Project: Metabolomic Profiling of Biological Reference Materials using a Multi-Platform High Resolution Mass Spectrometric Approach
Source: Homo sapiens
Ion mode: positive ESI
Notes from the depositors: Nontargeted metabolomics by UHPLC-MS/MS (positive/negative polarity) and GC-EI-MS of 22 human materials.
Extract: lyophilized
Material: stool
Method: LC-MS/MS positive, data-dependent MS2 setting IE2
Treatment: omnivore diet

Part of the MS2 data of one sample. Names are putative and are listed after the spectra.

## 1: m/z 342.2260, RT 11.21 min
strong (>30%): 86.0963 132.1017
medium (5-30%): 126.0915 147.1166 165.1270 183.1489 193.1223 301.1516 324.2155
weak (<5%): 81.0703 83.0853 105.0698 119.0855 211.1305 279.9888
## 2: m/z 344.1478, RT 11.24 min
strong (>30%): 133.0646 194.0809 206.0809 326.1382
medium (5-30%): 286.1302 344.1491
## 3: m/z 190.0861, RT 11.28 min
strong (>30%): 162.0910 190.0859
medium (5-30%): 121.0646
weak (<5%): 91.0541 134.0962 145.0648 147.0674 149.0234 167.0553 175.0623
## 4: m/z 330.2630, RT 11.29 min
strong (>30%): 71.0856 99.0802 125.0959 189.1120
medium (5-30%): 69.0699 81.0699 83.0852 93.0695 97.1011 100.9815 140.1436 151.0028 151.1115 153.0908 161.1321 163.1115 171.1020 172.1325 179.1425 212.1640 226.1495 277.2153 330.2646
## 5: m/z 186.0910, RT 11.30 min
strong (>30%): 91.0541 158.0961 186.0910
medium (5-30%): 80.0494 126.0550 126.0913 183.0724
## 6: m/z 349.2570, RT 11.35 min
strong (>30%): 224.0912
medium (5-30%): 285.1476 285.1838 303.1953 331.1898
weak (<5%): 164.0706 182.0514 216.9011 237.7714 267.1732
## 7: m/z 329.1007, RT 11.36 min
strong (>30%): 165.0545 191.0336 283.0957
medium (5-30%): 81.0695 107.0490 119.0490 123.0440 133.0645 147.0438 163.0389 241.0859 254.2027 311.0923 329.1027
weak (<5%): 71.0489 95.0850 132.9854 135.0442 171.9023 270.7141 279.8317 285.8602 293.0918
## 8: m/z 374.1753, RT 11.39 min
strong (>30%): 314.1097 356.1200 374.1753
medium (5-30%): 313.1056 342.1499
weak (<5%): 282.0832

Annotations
1 (342.2260): Likely formula C18H31NO5 ([M+H]+, ion C18H32NO5+). Class: Carboxylic acids and derivatives.
Peaks:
- 83.0853 = C6H11+
- 86.0963 = C5H12N+
- 119.0855 = C9H11+
- 126.0915 = C7H12NO+
- 132.1017 = C6H14NO2+
- 147.1166 = C11H15+
- 165.1270 = C11H17O+
- 193.1223 = C12H17O2+
- 324.2155 = C18H30NO4+ (loss of H2O)
2 (344.1478): Likely formula C19H21NO5 ([M+H]+, ion C19H22NO5+).
Peaks:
- 133.0646 = C9H9O+
- 194.0809 = C10H12NO3+
- 206.0809 = C11H12NO3+
- 326.1382 = C19H20NO4+ (loss of H2O)
- 344.1491 = C19H22NO5+ precursor
3 (190.0861): Ion formula C11H12NO2+; adduct and structure open.
Peaks:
- 91.0541 = C7H7+ (loss of C4H5NO2)
- 121.0646 = C8H9O+ (loss of C3H3NO)
- 134.0962 = C9H12N+ (loss of C2O2)
- 162.0910 = C10H12NO+ (loss of CO)
- 190.0859 = C11H12NO2+ precursor
4 (330.2630): Ion formula C18H36NO4+; adduct and structure open.
Peaks:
- 69.0699 = C5H9+
- 71.0856 = C5H11+
- 81.0699 = C6H9+
- 83.0852 = C6H11+
- 93.0695 = C7H9+
- 97.1011 = C7H13+
- 99.0802 = C6H11O+
- 125.0959 = C8H13O+
- 140.1436 = C9H18N+
- 151.1115 = C10H15O+
- 153.0908 = C9H13O2+
- 161.1321 = C12H17+
- 163.1115 = C11H15O+
- 171.1020 = C9H15O3+
- 172.1325 = C9H18NO2+
- 179.1425 = C12H19O+
- 189.1120 = C9H17O4+
- 212.1640 = C12H22NO2+
- 277.2153 = C18H29O2+ (loss of 2 H2O + NH3)
- 330.2646 = C18H36NO4+ precursor
5 (186.0910): Ion formula C12H12NO+; adduct and structure open.
Peaks:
- 80.0494 = C5H6N+
- 91.0541 = C7H7+ (loss of C5H5NO)
- 158.0961 = C11H12N+ (loss of CO)
- 186.0910 = C12H12NO+ precursor
6 (349.2570): No confident match or formula.
7 (329.1007): Ion formula C18H17O6+; adduct and structure open.
Peaks:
- 71.0489 = C4H7O+
- 81.0695 = C6H9+
- 95.0850 = C7H11+
- 107.0490 = C7H7O+
- 119.0490 = C8H7O+
- 123.0440 = C7H7O2+
- 133.0645 = C9H9O+
- 135.0442 = C8H7O2+
- 147.0438 = C9H7O2+
- 163.0389 = C9H7O3+
- 165.0545 = C9H9O3+
- 191.0336 = C10H7O4+
- 241.0859 = C15H13O3+ (loss of C3H4O3)
- 283.0957 = C17H15O4+ (loss of CH2O2)
- 329.1027 = C18H17O6+ precursor
8 (374.1753): No confident match or formula.
